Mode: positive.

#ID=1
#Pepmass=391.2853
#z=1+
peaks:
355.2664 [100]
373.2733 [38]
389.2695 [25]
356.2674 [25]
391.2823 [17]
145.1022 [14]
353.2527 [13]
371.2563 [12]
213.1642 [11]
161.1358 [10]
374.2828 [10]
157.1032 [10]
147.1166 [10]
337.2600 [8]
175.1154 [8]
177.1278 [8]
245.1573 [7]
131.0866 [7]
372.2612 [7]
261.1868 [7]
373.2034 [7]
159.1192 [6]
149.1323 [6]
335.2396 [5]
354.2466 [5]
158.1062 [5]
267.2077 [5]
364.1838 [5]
The ion is C24H39O4+. Class: Steroids and steroid derivatives. Eluted at 361 s.
Peak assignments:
131.0866 C10H11+
145.1022 C11H13+
147.1166 C11H15+
149.1323 C11H17+
157.1032 C12H13+
159.1192 C12H15+
177.1278 C12H17O+
213.1642 C16H21+
245.1573 C16H21O2+
261.1868 C17H25O2+
355.2664 C24H35O2+ (2 H2O lost)
373.2733 C24H37O3+ (H2O lost)
391.2823 C24H39O4+ precursor

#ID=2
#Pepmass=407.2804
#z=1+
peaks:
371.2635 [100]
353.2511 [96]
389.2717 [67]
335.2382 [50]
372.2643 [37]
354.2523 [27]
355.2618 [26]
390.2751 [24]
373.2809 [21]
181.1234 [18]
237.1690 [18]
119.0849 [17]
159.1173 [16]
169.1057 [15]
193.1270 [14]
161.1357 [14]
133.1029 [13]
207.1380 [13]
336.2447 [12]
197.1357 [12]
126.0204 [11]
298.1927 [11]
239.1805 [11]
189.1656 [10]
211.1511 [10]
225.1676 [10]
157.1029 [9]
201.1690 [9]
The ion is C24H39O5+. Class: Steroids and steroid derivatives. Eluted at 366 s.
Peak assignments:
119.0849 C9H11+
133.1029 C10H13+
157.1029 C12H13+
159.1173 C12H15+
181.1234 C11H17O2+
189.1656 C14H21+
207.1380 C13H19O2+
211.1511 C16H19+
237.1690 C11H25O5+
335.2382 C24H31O+ (H8O4 lost)
353.2511 C24H33O2+ (3 H2O lost)
371.2635 C24H35O3+ (2 H2O lost)
389.2717 C24H37O4+ (H2O lost)

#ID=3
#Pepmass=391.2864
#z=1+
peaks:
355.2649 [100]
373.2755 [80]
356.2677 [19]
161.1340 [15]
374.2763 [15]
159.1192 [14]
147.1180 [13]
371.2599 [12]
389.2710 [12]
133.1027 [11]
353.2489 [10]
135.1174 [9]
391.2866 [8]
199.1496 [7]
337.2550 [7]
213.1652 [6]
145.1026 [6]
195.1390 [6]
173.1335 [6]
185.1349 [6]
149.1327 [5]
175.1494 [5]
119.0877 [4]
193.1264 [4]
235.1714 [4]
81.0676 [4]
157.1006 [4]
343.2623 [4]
The ion is C24H39O4+. Class: Steroids and steroid derivatives. Eluted at 307 s.
Peak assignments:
119.0877 C9H11+
133.1027 C10H13+
135.1174 C10H15+
145.1026 C11H13+
147.1180 C11H15+
149.1327 C11H17+
159.1192 C12H15+
161.1340 C12H17+
173.1335 C13H17+
175.1494 C13H19+
185.1349 C14H17+
195.1390 C12H19O2+
199.1496 C15H19+
213.1652 C16H21+
235.1714 C15H23O2+
337.2550 C24H33O+ (3 H2O lost)
355.2649 C24H35O2+ (2 H2O lost)
373.2755 C24H37O3+ (H2O lost)
391.2866 C24H39O4+ precursor

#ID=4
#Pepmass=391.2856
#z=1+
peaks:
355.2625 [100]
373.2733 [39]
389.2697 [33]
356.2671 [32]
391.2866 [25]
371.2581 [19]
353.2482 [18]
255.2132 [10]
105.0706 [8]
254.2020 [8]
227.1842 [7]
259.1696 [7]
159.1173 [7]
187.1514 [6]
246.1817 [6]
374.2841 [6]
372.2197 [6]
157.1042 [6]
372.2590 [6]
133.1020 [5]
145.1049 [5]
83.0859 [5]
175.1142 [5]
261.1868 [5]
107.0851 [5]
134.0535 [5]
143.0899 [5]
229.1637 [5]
The ion is C24H39O4+. Class: Steroids and steroid derivatives. Eluted at 362 s.
Peak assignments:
83.0859 C6H11+
105.0706 C8H9+
107.0851 C8H11+
133.1020 C10H13+
159.1173 C12H15+
175.1142 C12H15O+
255.2132 C19H27+
259.1696 C17H23O2+
261.1868 C17H25O2+
355.2625 C24H35O2+ (2 H2O lost)
373.2733 C24H37O3+ (H2O lost)
391.2866 C24H39O4+ precursor

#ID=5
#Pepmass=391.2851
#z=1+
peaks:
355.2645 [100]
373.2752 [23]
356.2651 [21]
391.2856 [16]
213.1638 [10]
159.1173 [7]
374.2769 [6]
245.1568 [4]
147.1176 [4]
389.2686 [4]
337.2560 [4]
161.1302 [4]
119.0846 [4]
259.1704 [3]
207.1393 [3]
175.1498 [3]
The ion is C24H39O4+. Eluted at 355 s.
Peak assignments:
147.1176 C11H15+
159.1173 C12H15+
213.1638 C16H21+
245.1568 C16H21O2+
355.2645 C24H35O2+ (2 H2O lost)
373.2752 C24H37O3+ (H2O lost)
391.2856 C24H39O4+ precursor

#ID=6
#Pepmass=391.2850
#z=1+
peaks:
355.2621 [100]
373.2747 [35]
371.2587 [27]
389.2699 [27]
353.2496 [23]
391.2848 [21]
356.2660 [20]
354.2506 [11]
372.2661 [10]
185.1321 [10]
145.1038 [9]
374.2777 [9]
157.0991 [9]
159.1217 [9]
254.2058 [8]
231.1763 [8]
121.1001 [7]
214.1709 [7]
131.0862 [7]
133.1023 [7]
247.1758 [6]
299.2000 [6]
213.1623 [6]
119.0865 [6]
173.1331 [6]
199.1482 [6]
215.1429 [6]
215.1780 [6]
The ion is C24H39O4+. Eluted at 363 s.
Peak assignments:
119.0865 C9H11+
121.1001 C9H13+
131.0862 C10H11+
133.1023 C10H13+
173.1331 C13H17+
185.1321 C14H17+
199.1482 C15H19+
213.1623 C16H21+
215.1429 C15H19O+
215.1780 C16H23+
231.1763 C16H23O+
355.2621 C24H35O2+ (2 H2O lost)
373.2747 C24H37O3+ (H2O lost)
391.2848 C24H39O4+ precursor

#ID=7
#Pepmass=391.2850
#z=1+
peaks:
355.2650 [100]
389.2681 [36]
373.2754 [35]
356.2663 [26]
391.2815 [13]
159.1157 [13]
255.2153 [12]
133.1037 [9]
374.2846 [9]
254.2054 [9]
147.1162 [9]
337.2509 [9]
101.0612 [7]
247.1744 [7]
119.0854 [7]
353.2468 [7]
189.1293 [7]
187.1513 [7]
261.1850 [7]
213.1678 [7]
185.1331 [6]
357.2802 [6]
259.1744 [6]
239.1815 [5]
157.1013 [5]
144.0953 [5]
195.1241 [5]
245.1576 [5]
The ion is C24H39O4+. Eluted at 358 s.
Peak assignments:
101.0612 C5H9O2+
119.0854 C9H11+
147.1162 C11H15+
157.1013 C12H13+
159.1157 C12H15+
185.1331 C14H17+
189.1293 C13H17O+
261.1850 C17H25O2+
337.2509 C24H33O+ (3 H2O lost)
355.2650 C24H35O2+ (2 H2O lost)
373.2754 C24H37O3+ (H2O lost)
391.2815 C24H39O4+ precursor

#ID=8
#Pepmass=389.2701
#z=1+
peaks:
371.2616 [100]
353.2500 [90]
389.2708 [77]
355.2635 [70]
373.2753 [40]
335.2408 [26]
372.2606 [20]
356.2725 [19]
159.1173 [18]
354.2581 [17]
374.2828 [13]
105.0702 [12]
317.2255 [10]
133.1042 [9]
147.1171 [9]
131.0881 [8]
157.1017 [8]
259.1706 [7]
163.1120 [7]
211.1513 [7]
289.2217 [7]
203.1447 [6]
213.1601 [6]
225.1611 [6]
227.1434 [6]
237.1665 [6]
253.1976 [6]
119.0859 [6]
The ion is C24H37O4+. Eluted at 366 s.
Peak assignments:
105.0702 C8H9+
119.0859 C9H11+
147.1171 C11H15+
157.1017 C12H13+
159.1173 C12H15+
163.1120 C11H15O+
203.1447 C14H19O+
211.1513 C16H19+
227.1434 C16H19O+
253.1976 C19H25+
259.1706 C17H23O2+
317.2255 C24H29+ (H8O4 lost)
335.2408 C24H31O+ (3 H2O lost)
353.2500 C24H33O2+ (2 H2O lost)
371.2616 C24H35O3+ (H2O lost)
389.2708 C24H37O4+ precursor

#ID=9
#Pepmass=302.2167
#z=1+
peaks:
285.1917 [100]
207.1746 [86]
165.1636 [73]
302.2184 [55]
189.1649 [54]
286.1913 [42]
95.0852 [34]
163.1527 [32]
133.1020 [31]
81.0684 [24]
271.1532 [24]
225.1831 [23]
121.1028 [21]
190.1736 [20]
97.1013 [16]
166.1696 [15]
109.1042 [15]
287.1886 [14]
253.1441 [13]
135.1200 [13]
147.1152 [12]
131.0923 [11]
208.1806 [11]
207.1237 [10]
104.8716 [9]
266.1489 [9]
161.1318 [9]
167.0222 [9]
The ion is C16H32NO2S+. Eluted at 361 s.
Peak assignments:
81.0684 C6H9+
95.0852 C7H11+
97.1013 C7H13+
121.1028 C9H13+
133.1020 C10H13+
161.1318 C12H17+
165.1636 C12H21+
189.1649 C14H21+
207.1746 C14H23O+ (C2H9NOS lost)
225.1831 C14H25O2+ (C2H7NS lost)
285.1917 C16H29O2S+ (NH3 lost)
302.2184 C16H32NO2S+ precursor

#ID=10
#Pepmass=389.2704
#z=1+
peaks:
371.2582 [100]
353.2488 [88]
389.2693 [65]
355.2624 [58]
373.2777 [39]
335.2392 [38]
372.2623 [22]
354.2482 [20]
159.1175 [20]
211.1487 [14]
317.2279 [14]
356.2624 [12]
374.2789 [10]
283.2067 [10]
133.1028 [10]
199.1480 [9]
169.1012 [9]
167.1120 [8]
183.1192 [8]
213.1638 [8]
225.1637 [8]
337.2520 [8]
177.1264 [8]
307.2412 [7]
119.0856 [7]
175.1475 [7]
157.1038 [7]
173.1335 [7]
The ion is C24H37O4+. Class: Steroids and steroid derivatives. Eluted at 367 s.
Peak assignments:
119.0856 C9H11+
133.1028 C10H13+
159.1175 C12H15+
169.1012 C13H13+
173.1335 C13H17+
175.1475 C13H19+
177.1264 C12H17O+
183.1192 C14H15+
199.1480 C15H19+
211.1487 C16H19+
213.1638 C16H21+
225.1637 C17H21+
283.2067 C20H27O+
307.2412 C23H31+ (CH6O4 lost)
317.2279 C24H29+ (H8O4 lost)
335.2392 C24H31O+ (3 H2O lost)
353.2488 C24H33O2+ (2 H2O lost)
371.2582 C24H35O3+ (H2O lost)
389.2693 C24H37O4+ precursor

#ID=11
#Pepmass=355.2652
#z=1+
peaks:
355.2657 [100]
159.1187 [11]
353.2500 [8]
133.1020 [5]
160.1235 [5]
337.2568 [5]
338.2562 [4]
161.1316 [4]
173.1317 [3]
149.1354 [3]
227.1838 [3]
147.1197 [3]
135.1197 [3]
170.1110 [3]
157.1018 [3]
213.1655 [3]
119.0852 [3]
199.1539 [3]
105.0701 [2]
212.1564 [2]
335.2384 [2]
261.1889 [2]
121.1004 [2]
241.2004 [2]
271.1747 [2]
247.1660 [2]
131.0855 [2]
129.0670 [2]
The ion is C24H35O2+. May be an in-source fragment. Eluted at 326 s.
Peak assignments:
105.0701 C8H9+
119.0852 C9H11+
121.1004 C9H13+
131.0855 C10H11+
133.1020 C10H13+
157.1018 C12H13+
159.1187 C12H15+
161.1316 C12H17+
173.1317 C13H17+
213.1655 C16H21+
261.1889 C17H25O2+ (C7H10 lost)
337.2568 C24H33O+ (H2O lost)
355.2657 C24H35O2+ precursor

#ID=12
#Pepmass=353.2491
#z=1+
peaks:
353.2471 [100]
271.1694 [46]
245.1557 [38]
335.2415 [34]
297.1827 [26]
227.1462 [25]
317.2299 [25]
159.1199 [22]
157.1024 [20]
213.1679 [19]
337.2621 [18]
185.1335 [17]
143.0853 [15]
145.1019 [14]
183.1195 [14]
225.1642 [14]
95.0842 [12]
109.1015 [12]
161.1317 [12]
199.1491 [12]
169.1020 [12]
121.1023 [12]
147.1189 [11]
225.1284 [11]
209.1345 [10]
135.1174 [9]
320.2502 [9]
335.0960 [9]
The ion is C24H33O2+. May be an in-source fragment. Eluted at 322 s.
Peak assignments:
95.0842 C7H11+
109.1015 C8H13+
121.1023 C9H13+
135.1174 C10H15+
143.0853 C11H11+
145.1019 C11H13+
147.1189 C11H15+
157.1024 C12H13+
161.1317 C12H17+
169.1020 C13H13+
183.1195 C14H15+
185.1335 C14H17+
199.1491 C15H19+
209.1345 C16H17+
225.1284 C16H17O+
225.1642 C17H21+
227.1462 C16H19O+
245.1557 C16H21O2+
271.1694 C18H23O2+ (C6H10 lost)
297.1827 C20H25O2+ (C4H8 lost)
317.2299 C24H29+ (2 H2O lost)
335.2415 C24H31O+ (H2O lost)
353.2471 C24H33O2+ precursor

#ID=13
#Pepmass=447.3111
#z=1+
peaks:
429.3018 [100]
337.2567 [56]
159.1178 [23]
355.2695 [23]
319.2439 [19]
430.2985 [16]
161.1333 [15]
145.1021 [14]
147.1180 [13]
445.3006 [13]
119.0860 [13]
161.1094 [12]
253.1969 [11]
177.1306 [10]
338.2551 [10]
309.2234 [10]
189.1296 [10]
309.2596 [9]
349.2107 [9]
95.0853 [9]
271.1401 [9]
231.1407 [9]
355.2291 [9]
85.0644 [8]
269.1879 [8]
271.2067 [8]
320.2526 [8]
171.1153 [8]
The ion is C27H43O5+. Class: Steroids and steroid derivatives. Eluted at 301 s.
Peak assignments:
85.0644 C5H9O+
95.0853 C7H11+
119.0860 C9H11+
145.1021 C11H13+
147.1180 C11H15+
159.1178 C12H15+
161.1333 C12H17+
189.1296 C13H17O+
231.1407 C15H19O2+
253.1969 C19H25+
269.1879 C19H25O+
271.2067 C19H27O+
309.2596 C23H33+
319.2439 C24H31+
337.2567 C24H33O+
429.3018 C27H41O4+ (H2O lost)

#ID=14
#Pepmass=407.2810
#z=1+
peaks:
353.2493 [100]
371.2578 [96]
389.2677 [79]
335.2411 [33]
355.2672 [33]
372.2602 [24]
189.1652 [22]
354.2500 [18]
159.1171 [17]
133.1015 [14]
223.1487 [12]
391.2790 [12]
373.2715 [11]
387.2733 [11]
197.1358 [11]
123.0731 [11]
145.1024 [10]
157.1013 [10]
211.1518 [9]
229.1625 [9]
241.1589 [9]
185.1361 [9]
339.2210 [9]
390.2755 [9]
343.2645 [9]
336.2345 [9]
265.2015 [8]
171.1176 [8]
The ion is C24H39O5+. Class: Steroids and steroid derivatives. Eluted at 365 s.
Peak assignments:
133.1015 C10H13+
145.1024 C11H13+
157.1013 C12H13+
159.1171 C12H15+
171.1176 C13H15+
189.1652 C14H21+
223.1487 C17H19+
265.2015 C13H29O5+
335.2411 C24H31O+ (H8O4 lost)
339.2210 C19H31O5+ (C5H8 lost)
343.2645 C23H35O2+ (CH2O2 + H2O lost)
353.2493 C24H33O2+ (3 H2O lost)
371.2578 C24H35O3+ (2 H2O lost)
389.2677 C24H37O4+ (H2O lost)

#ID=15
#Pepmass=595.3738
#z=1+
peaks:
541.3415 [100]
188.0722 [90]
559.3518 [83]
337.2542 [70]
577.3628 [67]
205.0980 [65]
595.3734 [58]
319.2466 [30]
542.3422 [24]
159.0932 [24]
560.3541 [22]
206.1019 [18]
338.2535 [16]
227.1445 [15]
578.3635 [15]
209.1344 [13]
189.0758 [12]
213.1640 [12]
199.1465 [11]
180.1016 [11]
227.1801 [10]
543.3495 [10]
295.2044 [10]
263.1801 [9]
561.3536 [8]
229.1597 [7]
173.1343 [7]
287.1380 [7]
Formula C35H50N2O6, ion [M+H]+. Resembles Trp-CA (CC(CCC(=O)NC(Cc1c[nH]c2ccccc12)C(=O)O)C1CCC2C3C(O)CC4CC(O)CCC4(C)C3CC(O)C12C) but not peak for peak; possibly an isomer. Could also be Trp-bMCA (CC(CCC(=O)NC(Cc1c[nH]c2ccccc12)C(=O)O)C1CCC2C3C(O)C(O)C4CC(O)CCC4(C)C3CCC12C). Eluted at 370 s.
Peak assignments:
159.0932 C10H11N2+
188.0722 C11H10NO2+
205.0980 C11H13N2O2+
209.1344 C16H17+
213.1640 C16H21+
227.1445 C16H19O+
227.1801 C17H23+
229.1597 C16H21O+
287.1380 C16H19N2O3+
337.2542 C24H33O+
338.2535 C16H36NO6+
541.3415 C35H45N2O3+ (3 H2O lost)
543.3495 C31H47N2O6+ (C4H4 lost)
559.3518 C35H47N2O4+ (2 H2O lost)
595.3734 C35H51N2O6+ precursor

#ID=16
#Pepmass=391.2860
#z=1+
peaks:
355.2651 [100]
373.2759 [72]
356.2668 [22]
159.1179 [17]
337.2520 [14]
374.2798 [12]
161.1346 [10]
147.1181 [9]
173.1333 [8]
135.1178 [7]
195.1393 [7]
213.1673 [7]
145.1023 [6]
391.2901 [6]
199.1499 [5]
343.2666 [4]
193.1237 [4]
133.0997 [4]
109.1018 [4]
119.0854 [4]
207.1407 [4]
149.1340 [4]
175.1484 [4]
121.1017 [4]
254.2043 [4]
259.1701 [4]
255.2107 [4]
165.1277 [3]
The ion is C24H39O4+. Class: Steroids and steroid derivatives. Eluted at 309 s.
Peak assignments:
109.1018 C8H13+
119.0854 C9H11+
135.1178 C10H15+
145.1023 C11H13+
147.1181 C11H15+
159.1179 C12H15+
161.1346 C12H17+
173.1333 C13H17+
193.1237 C12H17O2+
195.1393 C12H19O2+
199.1499 C15H19+
207.1407 C13H19O2+
337.2520 C24H33O+ (3 H2O lost)
343.2666 C23H35O2+ (CH4O2 lost)
355.2651 C24H35O2+ (2 H2O lost)
373.2759 C24H37O3+ (H2O lost)
391.2901 C24H39O4+ precursor

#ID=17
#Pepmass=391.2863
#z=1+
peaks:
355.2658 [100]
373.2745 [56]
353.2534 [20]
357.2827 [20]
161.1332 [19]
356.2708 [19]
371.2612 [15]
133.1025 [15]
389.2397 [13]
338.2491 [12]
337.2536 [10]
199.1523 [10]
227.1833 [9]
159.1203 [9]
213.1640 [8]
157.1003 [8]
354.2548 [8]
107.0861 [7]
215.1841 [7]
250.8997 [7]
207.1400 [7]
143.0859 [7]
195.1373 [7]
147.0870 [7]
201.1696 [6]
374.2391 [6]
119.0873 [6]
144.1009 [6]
The ion is C24H39O4+. Class: Steroids and steroid derivatives. Eluted at 393 s.
Peak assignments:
107.0861 C8H11+
119.0873 C9H11+
133.1025 C10H13+
143.0859 C11H11+
157.1003 C12H13+
161.1332 C12H17+
195.1373 C12H19O2+
207.1400 C13H19O2+
213.1640 C16H21+
337.2536 C24H33O+ (3 H2O lost)
355.2658 C24H35O2+ (2 H2O lost)
373.2745 C24H37O3+ (H2O lost)

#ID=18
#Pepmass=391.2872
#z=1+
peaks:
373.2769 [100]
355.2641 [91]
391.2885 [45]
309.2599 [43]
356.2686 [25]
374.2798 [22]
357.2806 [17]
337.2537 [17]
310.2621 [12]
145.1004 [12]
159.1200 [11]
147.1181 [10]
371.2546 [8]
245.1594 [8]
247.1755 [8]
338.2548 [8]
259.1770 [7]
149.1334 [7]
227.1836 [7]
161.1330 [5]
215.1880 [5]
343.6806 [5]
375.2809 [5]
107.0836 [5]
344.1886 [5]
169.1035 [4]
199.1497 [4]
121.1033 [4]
C24H38O4, [M+H]+: 12-Ketolithocholic acid or an isomer (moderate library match). CC(CCC(=O)O)C1CCC2C3CCC4CC(O)CCC4(C)C3CC(=O)C12C. Compound class: Lipids and lipid-like molecules > Steroids and steroid derivatives. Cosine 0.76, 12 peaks. Eluted at 384 s.
Peak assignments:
145.1004 C11H13+
149.1334 C11H17+
161.1330 C12H17+
199.1497 C15H19+
309.2599 C23H33+ (CH6O4 lost)
337.2537 C24H33O+ (3 H2O lost)
355.2641 C24H35O2+ (2 H2O lost)
373.2769 C24H37O3+ (H2O lost)
391.2885 C24H39O4+ precursor

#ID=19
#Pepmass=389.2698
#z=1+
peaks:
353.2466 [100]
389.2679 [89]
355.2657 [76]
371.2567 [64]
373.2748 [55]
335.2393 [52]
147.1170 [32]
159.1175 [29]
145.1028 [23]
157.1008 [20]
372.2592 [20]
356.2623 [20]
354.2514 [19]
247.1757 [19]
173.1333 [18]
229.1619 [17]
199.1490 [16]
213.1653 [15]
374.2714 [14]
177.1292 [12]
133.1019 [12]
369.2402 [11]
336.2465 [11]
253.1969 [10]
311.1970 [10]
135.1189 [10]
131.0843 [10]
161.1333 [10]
The ion is C24H37O4+. Class: Steroids and steroid derivatives. Eluted at 365 s.
Peak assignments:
131.0843 C10H11+
133.1019 C10H13+
135.1189 C10H15+
145.1028 C11H13+
147.1170 C11H15+
157.1008 C12H13+
159.1175 C12H15+
161.1333 C12H17+
173.1333 C13H17+
177.1292 C12H17O+
199.1490 C15H19+
213.1653 C16H21+
229.1619 C16H21O+
253.1969 C19H25+
335.2393 C24H31O+ (3 H2O lost)
353.2466 C24H33O2+ (2 H2O lost)
371.2567 C24H35O3+ (H2O lost)
389.2679 C24H37O4+ precursor

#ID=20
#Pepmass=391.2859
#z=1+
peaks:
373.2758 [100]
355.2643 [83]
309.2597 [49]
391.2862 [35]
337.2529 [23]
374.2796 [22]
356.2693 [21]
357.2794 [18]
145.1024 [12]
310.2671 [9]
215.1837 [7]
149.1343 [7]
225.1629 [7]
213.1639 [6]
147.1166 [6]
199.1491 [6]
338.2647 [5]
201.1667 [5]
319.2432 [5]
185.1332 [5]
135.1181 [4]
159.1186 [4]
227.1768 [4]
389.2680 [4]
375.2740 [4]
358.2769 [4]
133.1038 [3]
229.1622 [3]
[M+H]+ of C24H38O4. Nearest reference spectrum 12-Ketolithocholic acid, CC(CCC(=O)O)C1CCC2C3CCC4CC(O)CCC4(C)C3CC(=O)C12C; the fit is partial, so an isomer is as likely. Class: Steroids and steroid derivatives. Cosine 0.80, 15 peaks. Eluted at 381 s.
Peak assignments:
145.1024 C11H13+
149.1343 C11H17+
199.1491 C15H19+
201.1667 C15H21+
213.1639 C16H21+
229.1622 C16H21O+
309.2597 C23H33+ (CH6O4 lost)
319.2432 C24H31+ (H8O4 lost)
337.2529 C24H33O+ (3 H2O lost)
355.2643 C24H35O2+ (2 H2O lost)
373.2758 C24H37O3+ (H2O lost)
391.2862 C24H39O4+ precursor

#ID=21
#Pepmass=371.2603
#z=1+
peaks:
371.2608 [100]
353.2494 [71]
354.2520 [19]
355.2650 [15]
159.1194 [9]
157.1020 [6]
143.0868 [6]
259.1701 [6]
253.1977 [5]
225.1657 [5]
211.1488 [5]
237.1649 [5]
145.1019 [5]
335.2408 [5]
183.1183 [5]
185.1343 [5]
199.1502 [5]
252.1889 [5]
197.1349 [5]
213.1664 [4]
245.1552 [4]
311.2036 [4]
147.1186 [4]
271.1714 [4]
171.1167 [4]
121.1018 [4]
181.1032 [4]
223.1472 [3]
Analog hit: cholic acid | CC(CCC(=O)O)C1CCC2C3C(O)CC4CC(O)CCC4(C)C3CC(O)C12C | [M+H-2H2O]+ | delta -2.0157 | -H2. Ion formula C24H35O3+. The link is tentative. Eluted at 334 s.
Peak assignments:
121.1018 C9H13+
143.0868 C11H11+
145.1019 C11H13+
147.1186 C11H15+
157.1020 C12H13+
171.1167 C13H15+
181.1032 C14H13+
183.1183 C14H15+
185.1343 C14H17+
197.1349 C15H17+
199.1502 C15H19+
211.1488 C16H19+
213.1664 C16H21+
223.1472 C17H19+
225.1657 C17H21+
237.1649 C18H21+
245.1552 C16H21O2+
253.1977 C19H25+
259.1701 C17H23O2+
271.1714 C18H23O2+
335.2408 C24H31O+ (2 H2O lost)
353.2494 C24H33O2+ (H2O lost)
371.2608 C24H35O3+ precursor

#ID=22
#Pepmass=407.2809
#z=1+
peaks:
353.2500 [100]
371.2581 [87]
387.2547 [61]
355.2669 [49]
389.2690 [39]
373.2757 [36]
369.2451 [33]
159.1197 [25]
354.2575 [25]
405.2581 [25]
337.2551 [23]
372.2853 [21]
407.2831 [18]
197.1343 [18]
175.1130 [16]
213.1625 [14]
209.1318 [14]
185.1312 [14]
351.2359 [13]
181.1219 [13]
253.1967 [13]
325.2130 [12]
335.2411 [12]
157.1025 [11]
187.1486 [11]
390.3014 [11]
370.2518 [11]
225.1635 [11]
The ion is C24H39O5+. Eluted at 309 s.
Peak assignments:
157.1025 C12H13+
175.1130 C12H15O+
181.1219 C11H17O2+
185.1312 C14H17+
187.1486 C14H19+
197.1343 C15H17+
209.1318 C16H17+
213.1625 C16H21+
335.2411 C24H31O+ (H8O4 lost)
353.2500 C24H33O2+ (3 H2O lost)
371.2581 C24H35O3+ (2 H2O lost)
389.2690 C24H37O4+ (H2O lost)
407.2831 C24H39O5+ precursor

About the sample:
Sample origin: Mus musculus
Acquired on: maXis
Preparation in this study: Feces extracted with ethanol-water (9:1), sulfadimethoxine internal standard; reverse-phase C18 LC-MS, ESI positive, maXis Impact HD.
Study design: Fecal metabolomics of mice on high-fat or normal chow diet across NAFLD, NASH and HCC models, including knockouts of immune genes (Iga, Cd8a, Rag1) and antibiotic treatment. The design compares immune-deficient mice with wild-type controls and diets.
Sample: time: 11 months; health: SI, NASH, obese; method: reverse phase C18, ESI positive, maXis Impact HD; material: feces; strain: C57Bl/6; treatment: high-fat diet; extract: ethanol-water (9:1); antibiotics: none
Title: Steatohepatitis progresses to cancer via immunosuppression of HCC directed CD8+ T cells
